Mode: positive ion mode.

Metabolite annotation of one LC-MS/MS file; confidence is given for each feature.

Spectrum(spectrum=1, rt_sec=133, pepmass=231.1138, charge="1+", mass=np.array([105.0364,143.0751,144.0819,158.0960,182.0842,188.0766,198.0299,214.0858,215.0919,231.1144]), relInt=np.array([0.108,0.210,0.132,1.000,0.087,0.087,0.144,0.574,0.174,0.616]), ion=["","","","C11H12N+ (C2H3NO2 lost)","","","","C13H12NO2+ (NH3 lost)","","precursor"])
Result: Ion C13H15N2O2+, likely [M+H]+ of C13H14N2O2; structure open.
Structure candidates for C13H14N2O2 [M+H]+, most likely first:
  Tetrahydroharman-3-carboxylic acid, CC1NC(C(=O)O)Cc2c1[nH]c1ccccc21 (44%)
  not listed (56%)

Spectrum(spectrum=2, rt_sec=189, pepmass=357.1335, charge="1+", mass=np.array([151.0374,151.0802,175.0742,205.0858,233.0800,250.1394,307.0945,311.1284,329.1381,339.1199]), relInt=np.array([0.303,0.131,0.122,0.694,0.665,0.128,0.213,0.350,1.000,0.137]), ion=["","","C11H11O2+ (C9H10O4 lost)","C12H13O3+ (C8H8O3 lost)","C13H13O4+ (C7H8O2 lost)","","C19H15O4+ (CH6O2 lost)","C19H19O4+ (CH2O2 lost)","C19H21O5+ (CO lost)",""])
Result: Composition C20H21O6+; not identified further.

Spectrum(spectrum=3, rt_sec=206, pepmass=695.2481, charge="1+", mass=np.array([137.0585,151.0399,259.0985,297.1135,417.1369,541.1909,553.1887,677.2485,678.2409,695.2424]), relInt=np.array([0.184,1.000,0.093,0.281,0.092,0.109,0.102,0.111,0.121,0.122]), ion=["C8H9O2+","C8H7O3+","","C18H17O4+","C18H25O11+","","C33H29O8+ (C7H10O3 lost)","","C40H38O10+•","precursor"])
Result: Composition C40H39O11+; not identified further.

Spectrum(spectrum=4, rt_sec=548, pepmass=565.5201, charge="1+", mass=np.array([95.0861,121.1017,135.1150,167.1406,213.1904,247.2409,265.2531,283.2600,299.3188,547.5197]), relInt=np.array([0.159,0.136,0.202,0.113,0.136,0.219,1.000,0.123,0.119,0.125]), ion=["C7H11+","C9H13+","","","","C18H31+","C18H33O+","","",""])
Result: Composition C36H69O4+; not identified further. Class: Fatty Acyls.
